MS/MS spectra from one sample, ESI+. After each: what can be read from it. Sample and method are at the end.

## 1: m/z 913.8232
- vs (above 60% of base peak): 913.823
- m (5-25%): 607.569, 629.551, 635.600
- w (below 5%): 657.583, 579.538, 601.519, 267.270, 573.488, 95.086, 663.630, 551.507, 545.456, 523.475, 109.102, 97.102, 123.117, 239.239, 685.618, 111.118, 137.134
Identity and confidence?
C57H110NaO6+; most likely C57H110O6 as [M+Na]+. No structure assigned. Confidence 0.98. RT = 29.7 min.
Annotated peaks: m/z 913.823 precursor | m/z 657.583 C41H78NaO4+ | m/z 629.551 C39H74NaO4+ | m/z 601.519 C37H70NaO4+ | m/z 579.538 C37H71O4+ | m/z 573.488 C35H66NaO4+ | m/z 551.507 C35H67O4+ | m/z 545.456 C33H62NaO4+ | m/z 523.475 C33H63O4+ | m/z 267.270 C18H35O+ | m/z 239.239 C16H31O+ | m/z 123.117 C9H15+ | m/z 109.102 C8H13+ | m/z 97.102 C7H13+ | m/z 95.086 C7H11+

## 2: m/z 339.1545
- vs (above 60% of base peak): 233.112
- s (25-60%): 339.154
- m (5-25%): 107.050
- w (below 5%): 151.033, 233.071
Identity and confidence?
C20H23N2OS+; most likely C20H22N2OS as [M+H]+. No structure assigned. Confidence 0.99. RT = 9.0 min.
Annotated peaks: m/z 339.154 precursor | m/z 233.112 C13H17N2S+ | m/z 107.050 C7H7O+

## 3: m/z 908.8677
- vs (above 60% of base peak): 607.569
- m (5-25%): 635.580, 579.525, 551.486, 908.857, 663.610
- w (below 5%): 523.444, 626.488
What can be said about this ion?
Level 3: TG 54:0 | C57H110O6 | [M+NH4]+. Only the total of carbons and double bonds is known. RT = 29.6 min.
Annotated peaks: m/z 607.569 C39H75O4+

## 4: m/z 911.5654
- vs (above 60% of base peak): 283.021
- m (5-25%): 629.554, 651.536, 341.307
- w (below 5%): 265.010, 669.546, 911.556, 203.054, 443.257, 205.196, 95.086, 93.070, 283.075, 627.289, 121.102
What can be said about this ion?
Lipid PI 38:3 (C47H85O13P, [M+Na]+); chains and positions are not fixed. Confidence 0.96. RT = 18.7 min.
Annotated peaks: m/z 629.554 C41H73O4+ | m/z 341.307 C21H41O3+ | m/z 283.021 C6H13NaO9P+

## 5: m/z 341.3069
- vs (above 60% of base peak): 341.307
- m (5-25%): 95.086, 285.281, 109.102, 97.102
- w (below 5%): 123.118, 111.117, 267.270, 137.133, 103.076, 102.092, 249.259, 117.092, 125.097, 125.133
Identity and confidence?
Composition C21H41O3+; not identified further. Likely class: Glycerolipids. Confidence 1.00. RT = 12.0 min.
Annotated peaks: m/z 341.307 precursor | m/z 285.281 C18H37O2+ (C3H4O lost) | m/z 267.270 C18H35O+ (C3H6O2 lost) | m/z 249.259 C18H33+ (C3H8O3 lost) | m/z 137.133 C10H17+ | m/z 125.133 C9H17+ | m/z 125.097 C8H13O+ | m/z 123.118 C9H15+ | m/z 117.092 C6H13O2+ | m/z 111.117 C8H15+ | m/z 109.102 C8H13+ | m/z 103.076 C5H11O2+ | m/z 97.102 C7H13+ | m/z 95.086 C7H11+

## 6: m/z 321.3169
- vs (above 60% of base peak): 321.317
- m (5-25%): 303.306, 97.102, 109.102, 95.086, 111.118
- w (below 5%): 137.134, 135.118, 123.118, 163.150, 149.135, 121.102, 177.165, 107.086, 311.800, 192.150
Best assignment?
Composition C22H41O+; not identified further. Likely class: Fatty Acyls. Confidence 1.00. RT = 14.2 min.
Annotated peaks: m/z 321.317 precursor | m/z 303.306 C22H39+ (H2O lost) | m/z 177.165 C13H21+ | m/z 137.134 C10H17+ | m/z 135.118 C10H15+ | m/z 123.118 C9H15+ | m/z 121.102 C9H13+ | m/z 111.118 C8H15+ | m/z 109.102 C8H13+ | m/z 107.086 C8H11+ | m/z 97.102 C7H13+ | m/z 95.086 C7H11+

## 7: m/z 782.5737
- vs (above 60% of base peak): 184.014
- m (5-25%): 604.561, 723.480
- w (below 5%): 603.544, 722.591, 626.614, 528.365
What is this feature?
Composition C44H81NO8P+; not identified further. Likely class: Glycerophospholipids. Confidence 0.99. RT = 17.9 min

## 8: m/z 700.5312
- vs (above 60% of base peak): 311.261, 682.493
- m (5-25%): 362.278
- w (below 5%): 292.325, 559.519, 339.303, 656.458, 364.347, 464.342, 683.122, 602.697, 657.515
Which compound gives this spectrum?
Composition C39H75NO7P+; not identified further. Likely class: Glycerophospholipids. Confidence 1.00. RT = 20.3 min.
Annotated peaks: m/z 311.261 C19H35O3+

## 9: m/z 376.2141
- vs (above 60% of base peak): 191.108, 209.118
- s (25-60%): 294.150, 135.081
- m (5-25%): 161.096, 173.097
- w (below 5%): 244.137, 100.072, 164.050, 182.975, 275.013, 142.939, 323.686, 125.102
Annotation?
Composition C21H30NO5+; not identified further. Likely class: Benzene and substituted derivatives. Confidence 1.00. RT = 3.3 min.
Annotated peaks: m/z 294.150 C19H20NO2+ (C2H10O3 lost) | m/z 209.118 C12H17O3+ | m/z 191.108 C12H15O2+ | m/z 173.097 C12H13O+ | m/z 161.096 C11H13O+ | m/z 135.081 C9H11O+

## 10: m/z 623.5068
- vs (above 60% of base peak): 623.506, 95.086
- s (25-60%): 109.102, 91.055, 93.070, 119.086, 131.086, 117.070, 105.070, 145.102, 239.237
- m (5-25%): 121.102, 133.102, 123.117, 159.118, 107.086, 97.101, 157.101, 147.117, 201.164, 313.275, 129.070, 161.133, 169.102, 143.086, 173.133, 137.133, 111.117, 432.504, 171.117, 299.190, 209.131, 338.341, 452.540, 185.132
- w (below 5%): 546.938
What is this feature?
C41H67O4+; most likely C41H68O5 as [M+H-H2O]+. No structure assigned. Likely class: Glycerolipids. Confidence 0.96. RT = 14.8 min.
Annotated peaks: m/z 623.506 precursor | m/z 313.275 C19H37O3+ | m/z 239.237 C16H31O+ | m/z 201.164 C15H21+ | m/z 173.133 C13H17+ | m/z 169.102 C13H13+ | m/z 161.133 C12H17+ | m/z 159.118 C12H15+ | m/z 157.101 C12H13+ | m/z 147.117 C11H15+ | m/z 145.102 C11H13+ | m/z 143.086 C11H11+ | m/z 137.133 C10H17+ | m/z 133.102 C10H13+ | m/z 131.086 C10H11+ | m/z 129.070 C10H9+ | m/z 123.117 C9H15+ | m/z 121.102 C9H13+ | m/z 119.086 C9H11+ | m/z 117.070 C9H9+ | m/z 111.117 C8H15+ | m/z 109.102 C8H13+ | m/z 107.086 C8H11+ | m/z 105.070 C8H9+ | m/z 97.101 C7H13+ | m/z 95.086 C7H11+ | m/z 93.070 C7H9+ | m/z 91.055 C7H7+

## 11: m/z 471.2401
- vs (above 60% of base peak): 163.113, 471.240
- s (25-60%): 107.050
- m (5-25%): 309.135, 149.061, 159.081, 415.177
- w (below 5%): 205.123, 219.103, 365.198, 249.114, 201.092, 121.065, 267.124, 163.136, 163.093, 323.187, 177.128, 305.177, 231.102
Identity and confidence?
Composition C27H35O7+; not identified further. Confidence 0.97. RT = 13.2 min.
Annotated peaks: m/z 471.240 precursor | m/z 415.177 C23H27O7+ (C4H8 lost) | m/z 309.135 C16H21O6+ | m/z 205.123 C13H17O2+ | m/z 163.113 C11H15O+ | m/z 159.081 C11H11O+ | m/z 149.061 C9H9O2+ | m/z 107.050 C7H7O+

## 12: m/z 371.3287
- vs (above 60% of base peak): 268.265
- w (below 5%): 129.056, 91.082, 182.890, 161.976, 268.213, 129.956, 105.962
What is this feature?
Composition C21H43N2O3+; not identified further. Confidence 0.97. RT = 6.3 min.
Annotated peaks: m/z 268.265 C17H34NO+

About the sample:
Organism or sample type: Homo sapiens
Instrument: LTQ Orbitrap Velos
Preparation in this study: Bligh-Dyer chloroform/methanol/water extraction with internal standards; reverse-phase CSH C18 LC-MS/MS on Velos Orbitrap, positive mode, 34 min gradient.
This injection: strain: HEK293T; treatment: viral protein NSP2 plasmid; time: 48 h; material: cells
Project: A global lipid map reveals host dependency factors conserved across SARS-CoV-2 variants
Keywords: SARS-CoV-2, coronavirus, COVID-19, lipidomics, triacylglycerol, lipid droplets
